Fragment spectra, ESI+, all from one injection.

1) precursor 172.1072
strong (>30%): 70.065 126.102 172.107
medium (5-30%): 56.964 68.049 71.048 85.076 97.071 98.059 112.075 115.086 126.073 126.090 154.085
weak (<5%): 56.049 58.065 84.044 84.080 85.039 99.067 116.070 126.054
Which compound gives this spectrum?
Ion formula C7H14N3O2+; adduct and structure open. Observed at 1.2 min.
Peak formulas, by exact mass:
- 172.107 C7H14N3O2+ (precursor)
- 126.102 C6H12N3+
- 126.054 C6H8NO2+
- 115.086 C5H11N2O+
- 112.075 C6H10NO+
- 98.059 C5H8NO+
- 85.076 C4H9N2+
- 85.039 C3H5N2O+
- 84.080 C5H10N+
- 71.048 C4H7O+
- 70.065 C4H8N+
- 68.049 C4H6N+
- 56.049 C3H6N+

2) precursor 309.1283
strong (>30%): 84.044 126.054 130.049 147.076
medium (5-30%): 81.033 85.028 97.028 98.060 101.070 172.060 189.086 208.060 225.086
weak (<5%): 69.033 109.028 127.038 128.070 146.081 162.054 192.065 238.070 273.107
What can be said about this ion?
Ion C11H21N2O8+, likely [M+H]+ of C11H20N2O8; structure open. Likely class: Carboxylic acids and derivatives. Observed at 1.1 min.
Peak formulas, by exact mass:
- 225.086 C10H13N2O4+
- 208.060 C10H10NO4+
- 192.065 C10H10NO3+
- 189.086 C7H13N2O4+
- 172.060 C7H10NO4+
- 147.076 C5H11N2O3+
- 146.081 C6H12NO3+
- 130.049 C5H8NO3+
- 128.070 C6H10NO2+
- 126.054 C6H8NO2+
- 101.070 C4H9N2O+
- 98.060 C5H8NO+
- 97.028 C5H5O2+
- 85.028 C4H5O2+
- 84.044 C4H6NO+
- 81.033 C5H5O+
Ranked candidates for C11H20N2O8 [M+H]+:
- 12% NC(=O)CCC(NCC1(O)OCC(O)C(O)C1O)C(=O)O
- 10% NC(=O)CCC(NCC(=O)C(O)C(O)C(O)CO)C(=O)O
- 9% NC(=O)CCC(NC(C=O)C(O)C(O)C(O)CO)C(=O)O (in silico)
- 5% NC(=O)CCC(NC1OC(CO)C(O)C(O)C1O)C(=O)O
- 64% something else

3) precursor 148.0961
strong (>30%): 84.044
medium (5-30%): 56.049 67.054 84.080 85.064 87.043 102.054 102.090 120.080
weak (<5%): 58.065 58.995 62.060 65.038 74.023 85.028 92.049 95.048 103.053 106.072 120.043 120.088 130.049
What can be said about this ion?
Ion formula C6H14NO3+; adduct and structure open. Likely class: Carboxylic acids and derivatives. Observed at 1.3 min.
Peak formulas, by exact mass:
- 102.090 C5H12NO+
- 102.054 C4H8NO2+
- 87.043 C4H7O2+
- 85.064 C5H9O+
- 84.080 C5H10N+
- 84.044 C4H6NO+
- 74.023 C2H4NO2+
- 67.054 C5H7+
- 65.038 C5H5+
- 56.049 C3H6N+

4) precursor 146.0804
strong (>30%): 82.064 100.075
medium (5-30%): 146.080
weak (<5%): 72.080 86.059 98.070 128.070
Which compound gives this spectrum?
Ion formula C6H12NO3+; adduct and structure open. Likely class: Carboxylic acids and derivatives. Observed at 1.1 min.
Peak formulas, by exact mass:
- 146.080 C6H12NO3+ (precursor)
- 100.075 C5H10NO+
- 82.064 C5H8N+

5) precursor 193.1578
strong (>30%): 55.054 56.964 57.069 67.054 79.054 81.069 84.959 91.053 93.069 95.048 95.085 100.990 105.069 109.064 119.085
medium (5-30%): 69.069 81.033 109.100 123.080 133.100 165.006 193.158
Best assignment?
Ion formula C13H21O+; adduct and structure open. Observed at 0.7 min.
Peak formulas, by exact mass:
- 193.158 C13H21O+ (precursor)
- 133.100 C10H13+
- 123.080 C8H11O+
- 119.085 C9H11+
- 109.100 C8H13+
- 109.064 C7H9O+
- 105.069 C8H9+
- 95.085 C7H11+
- 95.048 C6H7O+
- 93.069 C7H9+
- 91.053 C7H7+
- 81.069 C6H9+
- 81.033 C5H5O+
- 79.054 C6H7+
- 69.069 C5H9+
- 67.054 C5H7+
- 57.069 C4H9+
- 55.054 C4H7+

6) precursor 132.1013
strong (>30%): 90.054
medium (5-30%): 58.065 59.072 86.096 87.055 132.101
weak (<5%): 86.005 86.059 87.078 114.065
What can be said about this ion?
Ion C6H14NO2+, likely [M+H]+ of C6H13NO2; structure open. Observed at 1.2 min.
Peak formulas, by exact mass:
- 132.101 C6H14NO2+ (precursor)
- 90.054 C3H8NO2+
- 86.096 C5H12N+
- 58.065 C3H8N+

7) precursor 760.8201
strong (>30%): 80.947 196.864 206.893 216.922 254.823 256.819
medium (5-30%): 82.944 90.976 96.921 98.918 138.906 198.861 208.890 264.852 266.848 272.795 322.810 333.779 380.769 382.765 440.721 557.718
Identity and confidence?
Not annotated. Observed at 1.0 min.

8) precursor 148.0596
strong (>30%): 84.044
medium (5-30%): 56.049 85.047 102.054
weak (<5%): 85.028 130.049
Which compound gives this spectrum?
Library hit: glutamic acid; C5H9NO4; [M+H]+; NC(CCC(=O)O)C(=O)O. Class: Organic acids and derivatives > Carboxylic acids and derivatives. Observed at 1.0 min.
Peak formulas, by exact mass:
- 130.049 C5H8NO3+
- 102.054 C4H8NO2+
- 85.028 C4H5O2+
- 84.044 C4H6NO+
- 56.049 C3H6N+

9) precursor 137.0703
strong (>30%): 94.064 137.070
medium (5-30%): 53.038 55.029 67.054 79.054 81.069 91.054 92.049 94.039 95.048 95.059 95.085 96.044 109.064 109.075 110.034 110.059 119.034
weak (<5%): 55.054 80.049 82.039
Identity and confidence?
Ion formula C7H9N2O+; adduct and structure open. Observed at 1.1 min.
Peak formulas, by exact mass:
- 137.070 C7H9N2O+ (precursor)
- 110.059 C6H8NO+
- 109.075 C6H9N2+
- 96.044 C5H6NO+
- 95.059 C5H7N2+
- 95.048 C6H7O+
- 94.064 C6H8N+
- 92.049 C6H6N+
- 81.069 C6H9+
- 80.049 C5H6N+
- 79.054 C6H7+
- 67.054 C5H7+
- 55.054 C4H7+
- 55.029 C2H3N2+
- 53.038 C4H5+

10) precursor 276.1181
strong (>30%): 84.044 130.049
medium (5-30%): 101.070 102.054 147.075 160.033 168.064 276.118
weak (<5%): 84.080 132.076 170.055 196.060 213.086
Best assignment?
Ion formula C10H18N3O6+; adduct and structure open. Likely class: Carboxylic acids and derivatives. Observed at 1.2 min.
Peak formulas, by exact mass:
- 276.118 C10H18N3O6+ (precursor)
- 168.064 C8H10NO3+
- 160.033 C4H6N3O4+
- 147.075 C5H11N2O3+
- 130.049 C5H8NO3+
- 102.054 C4H8NO2+
- 101.070 C4H9N2O+
- 84.044 C4H6NO+

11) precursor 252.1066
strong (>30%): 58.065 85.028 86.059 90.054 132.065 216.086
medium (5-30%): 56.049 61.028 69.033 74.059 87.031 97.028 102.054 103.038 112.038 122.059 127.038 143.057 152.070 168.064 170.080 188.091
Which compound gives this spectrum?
Ion formula C9H18NO7+; adduct and structure open. Observed at 1.1 min.
Peak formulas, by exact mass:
- 216.086 C9H14NO5+
- 188.091 C8H14NO4+
- 170.080 C8H12NO3+
- 168.064 C8H10NO3+
- 152.070 C8H10NO2+
- 132.065 C5H10NO3+
- 127.038 C6H7O3+
- 122.059 C7H8NO+
- 112.038 C5H6NO2+
- 103.038 C4H7O3+
- 102.054 C4H8NO2+
- 97.028 C5H5O2+
- 90.054 C3H8NO2+
- 86.059 C4H8NO+
- 85.028 C4H5O2+
- 74.059 C3H8NO+
- 69.033 C4H5O+
- 61.028 C2H5O2+
- 58.065 C3H8N+
- 56.049 C3H6N+

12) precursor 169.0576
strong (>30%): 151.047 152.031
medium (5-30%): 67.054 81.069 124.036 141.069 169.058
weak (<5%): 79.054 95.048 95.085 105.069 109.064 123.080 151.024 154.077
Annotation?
[M+Na]+ of C5H10N2O3: Glutamine, NC(=O)CCC(N)C(=O)O. Likely class: Carboxylic acids and derivatives. Observed at 1.0 min.
Peak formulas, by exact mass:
- 169.058 C5H10N2NaO3+ (precursor)
- 152.031 C5H7NNaO3+
- 151.047 C5H8N2NaO2+
- 124.036 C4H7NNaO2+
- 67.054 C5H7+
Ranked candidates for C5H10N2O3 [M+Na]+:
- 90% Glutamine, NC(=O)CCC(N)C(=O)O
- 10% something else

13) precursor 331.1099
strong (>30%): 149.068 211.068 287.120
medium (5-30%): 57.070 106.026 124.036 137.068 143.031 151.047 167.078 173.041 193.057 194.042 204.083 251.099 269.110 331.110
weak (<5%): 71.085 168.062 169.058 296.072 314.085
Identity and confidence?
Ion C11H20N2NaO8+, likely [M+Na]+ of C11H20N2O8; structure open. Likely class: Carboxylic acids and derivatives. Observed at 1.1 min.
Peak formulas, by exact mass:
- 331.110 C11H20N2NaO8+ (precursor)
- 287.120 C10H20N2NaO6+
- 251.099 C10H16N2NaO4+
- 211.068 C7H12N2NaO4+
- 204.083 C6H15NNaO5+
- 194.042 C7H9NNaO4+
- 193.057 C7H10N2NaO3+
- 173.041 C5H10NaO5+
- 168.062 C6H11NNaO3+
- 167.078 C6H12N2NaO2+
- 151.047 C5H8N2NaO2+
- 149.068 C6H10N2NaO+
- 143.031 C4H8NaO4+
- 137.068 C5H10N2NaO+
- 124.036 C4H7NNaO2+
- 106.026 C4H5NNaO+
- 57.070 C4H9+
Ranked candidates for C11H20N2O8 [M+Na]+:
- 18% NC(=O)CCC(NC(C=O)C(O)C(O)C(O)CO)C(=O)O (in silico)
- 82% something else

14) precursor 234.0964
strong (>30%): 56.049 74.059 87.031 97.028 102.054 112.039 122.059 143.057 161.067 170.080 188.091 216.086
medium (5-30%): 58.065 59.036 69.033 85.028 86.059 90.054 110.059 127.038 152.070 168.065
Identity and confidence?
Ion formula C9H16NO6+; adduct and structure open. Likely class: Carboxylic acids and derivatives. Observed at 1.1 min.
Peak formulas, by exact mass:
- 216.086 C9H14NO5+
- 188.091 C8H14NO4+
- 170.080 C8H12NO3+
- 168.065 C8H10NO3+
- 152.070 C8H10NO2+
- 127.038 C6H7O3+
- 122.059 C7H8NO+
- 112.039 C5H6NO2+
- 110.059 C6H8NO+
- 102.054 C4H8NO2+
- 97.028 C5H5O2+
- 90.054 C3H8NO2+
- 86.059 C4H8NO+
- 85.028 C4H5O2+
- 74.059 C3H8NO+
- 69.033 C4H5O+
- 58.065 C3H8N+
- 56.049 C3H6N+

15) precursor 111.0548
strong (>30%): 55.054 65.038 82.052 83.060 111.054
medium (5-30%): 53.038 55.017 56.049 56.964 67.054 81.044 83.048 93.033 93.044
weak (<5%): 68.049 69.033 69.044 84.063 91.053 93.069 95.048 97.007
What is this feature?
Ion formula C5H7N2O+; adduct and structure open. Likely class: Azoles. May be an in-source fragment. Observed at 1.2 min.
Peak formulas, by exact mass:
- 111.054 C5H7N2O+ (precursor)
- 93.044 C5H5N2+
- 83.060 C4H7N2+
- 81.044 C4H5N2+
- 69.033 C4H5O+
- 68.049 C4H6N+
- 56.049 C3H6N+
- 55.054 C4H7+
- 55.017 C3H3O+
- 53.038 C4H5+

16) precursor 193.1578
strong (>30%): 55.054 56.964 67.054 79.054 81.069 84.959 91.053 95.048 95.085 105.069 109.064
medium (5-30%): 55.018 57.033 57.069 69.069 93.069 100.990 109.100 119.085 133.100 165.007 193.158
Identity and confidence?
Ion formula C13H21O+; adduct and structure open. Observed at 0.1 min.
Peak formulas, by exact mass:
- 193.158 C13H21O+ (precursor)
- 133.100 C10H13+
- 119.085 C9H11+
- 109.100 C8H13+
- 109.064 C7H9O+
- 105.069 C8H9+
- 95.085 C7H11+
- 95.048 C6H7O+
- 93.069 C7H9+
- 91.053 C7H7+
- 81.069 C6H9+
- 79.054 C6H7+
- 69.069 C5H9+
- 67.054 C5H7+
- 57.069 C4H9+
- 57.033 C3H5O+
- 55.054 C4H7+
- 55.018 C3H3O+

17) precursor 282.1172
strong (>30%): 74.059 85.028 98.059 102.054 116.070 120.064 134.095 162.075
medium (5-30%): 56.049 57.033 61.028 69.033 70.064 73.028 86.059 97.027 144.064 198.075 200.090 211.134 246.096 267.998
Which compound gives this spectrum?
Ion formula C10H20NO8+; adduct and structure open. Observed at 1.2 min.
Peak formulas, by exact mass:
- 246.096 C10H16NO6+
- 200.090 C9H14NO4+
- 198.075 C9H12NO4+
- 162.075 C6H12NO4+
- 144.064 C6H10NO3+
- 134.095 C9H12N+
- 120.064 C4H10NO3+
- 116.070 C5H10NO2+
- 102.054 C4H8NO2+
- 98.059 C5H8NO+
- 97.027 C5H5O2+
- 86.059 C4H8NO+
- 85.028 C4H5O2+
- 74.059 C3H8NO+
- 73.028 C3H5O2+
- 70.064 C4H8N+
- 69.033 C4H5O+
- 61.028 C2H5O2+
- 57.033 C3H5O+
- 56.049 C3H6N+

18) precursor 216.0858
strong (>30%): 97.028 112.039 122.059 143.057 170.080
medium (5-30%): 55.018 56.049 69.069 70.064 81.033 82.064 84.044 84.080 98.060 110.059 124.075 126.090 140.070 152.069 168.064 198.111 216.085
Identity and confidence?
Ion formula C9H14NO5+; adduct and structure open. Observed at 1.1 min.
Peak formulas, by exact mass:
- 216.085 C9H14NO5+ (precursor)
- 170.080 C8H12NO3+
- 168.064 C8H10NO3+
- 152.069 C8H10NO2+
- 140.070 C7H10NO2+
- 126.090 C7H12NO+
- 124.075 C7H10NO+
- 122.059 C7H8NO+
- 112.039 C5H6NO2+
- 110.059 C6H8NO+
- 98.060 C5H8NO+
- 97.028 C5H5O2+
- 84.080 C5H10N+
- 84.044 C4H6NO+
- 82.064 C5H8N+
- 81.033 C5H5O+
- 70.064 C4H8N+
- 69.069 C5H9+
- 56.049 C3H6N+
- 55.018 C3H3O+

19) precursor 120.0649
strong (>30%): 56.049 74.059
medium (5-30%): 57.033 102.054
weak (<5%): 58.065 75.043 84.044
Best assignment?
Ion C4H10NO3+, likely [M+H]+ of C4H9NO3; structure open. Likely class: Carboxylic acids and derivatives. Observed at 1.0 min.
Peak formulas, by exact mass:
- 102.054 C4H8NO2+
- 74.059 C3H8NO+
- 57.033 C3H5O+
- 56.049 C3H6N+
Ranked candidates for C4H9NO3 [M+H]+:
- 16% threonine, CC(O)C(N)C(=O)O
- 84% something else

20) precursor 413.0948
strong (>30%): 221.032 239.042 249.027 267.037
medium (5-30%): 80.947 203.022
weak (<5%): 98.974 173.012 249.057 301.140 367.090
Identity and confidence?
Unassigned. Observed at 1.2 min.

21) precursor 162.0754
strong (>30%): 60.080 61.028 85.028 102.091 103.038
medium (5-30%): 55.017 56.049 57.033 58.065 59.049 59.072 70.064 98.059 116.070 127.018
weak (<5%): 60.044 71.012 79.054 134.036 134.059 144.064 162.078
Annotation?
Ion formula C6H12NO4+; adduct and structure open. Possibly an in-source product of scan 17. Observed at 1.2 min.
Peak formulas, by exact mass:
- 116.070 C5H10NO2+
- 103.038 C4H7O3+
- 98.059 C5H8NO+
- 85.028 C4H5O2+
- 71.012 C3H3O2+
- 70.064 C4H8N+
- 61.028 C2H5O2+
- 60.080 C3H10N+
- 59.049 C3H7O+
- 58.065 C3H8N+
- 57.033 C3H5O+
- 56.049 C3H6N+
- 55.017 C3H3O+

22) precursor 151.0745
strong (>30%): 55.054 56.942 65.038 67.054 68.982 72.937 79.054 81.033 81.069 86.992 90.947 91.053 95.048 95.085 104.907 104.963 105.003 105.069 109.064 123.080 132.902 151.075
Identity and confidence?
Ion formula C9H11O2+; adduct and structure open. Observed at 0.6 min.
Peak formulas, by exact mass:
- 151.075 C9H11O2+ (precursor)
- 123.080 C8H11O+
- 109.064 C7H9O+
- 105.069 C8H9+
- 95.085 C7H11+
- 95.048 C6H7O+
- 91.053 C7H7+
- 81.069 C6H9+
- 81.033 C5H5O+
- 79.054 C6H7+
- 67.054 C5H7+
- 65.038 C5H5+
- 55.054 C4H7+

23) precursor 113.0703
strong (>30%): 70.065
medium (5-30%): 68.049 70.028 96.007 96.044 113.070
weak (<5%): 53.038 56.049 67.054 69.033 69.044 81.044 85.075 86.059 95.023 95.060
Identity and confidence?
Ion formula C5H9N2O+; adduct and structure open. May be an in-source fragment. Observed at 1.1 min.
Peak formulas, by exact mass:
- 113.070 C5H9N2O+ (precursor)
- 96.044 C5H6NO+
- 86.059 C4H8NO+
- 70.065 C4H8N+
- 70.028 C3H4NO+
- 69.044 C3H5N2+
- 68.049 C4H6N+

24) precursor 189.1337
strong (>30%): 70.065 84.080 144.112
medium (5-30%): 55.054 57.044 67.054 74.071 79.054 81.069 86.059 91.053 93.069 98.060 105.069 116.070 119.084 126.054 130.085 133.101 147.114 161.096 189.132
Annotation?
Ion formula C7H17N4O2+; adduct and structure open. Likely class: Carboxylic acids and derivatives. Observed at 1.0 min.
Peak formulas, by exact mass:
- 189.132 C7H17N4O2+ (precursor)
- 144.112 C6H14N3O+
- 130.085 C6H12NO2+
- 116.070 C5H10NO2+
- 98.060 C5H8NO+
- 86.059 C4H8NO+
- 84.080 C5H10N+
- 70.065 C4H8N+
- 67.054 C5H7+
- 57.044 C2H5N2+
- 55.054 C4H7+

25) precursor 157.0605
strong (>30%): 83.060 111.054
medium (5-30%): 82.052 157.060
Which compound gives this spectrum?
Ion formula C6H9N2O3+; adduct and structure open. Observed at 1.2 min.
Peak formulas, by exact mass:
- 157.060 C6H9N2O3+ (precursor)
- 111.054 C5H7N2O+
- 83.060 C4H7N2+

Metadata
Organism: Homo sapiens
Mass spectrometer: Orbitrap Fusion Lumos
Preparation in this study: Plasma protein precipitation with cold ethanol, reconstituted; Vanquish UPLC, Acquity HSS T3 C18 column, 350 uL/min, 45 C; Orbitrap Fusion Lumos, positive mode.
Run details: group: suite 2 material A; method: C18 HSS T3, positive mode; extract: cold ethanol protein precipitation; material: plasma (NIST RM 8231 suite)
Study: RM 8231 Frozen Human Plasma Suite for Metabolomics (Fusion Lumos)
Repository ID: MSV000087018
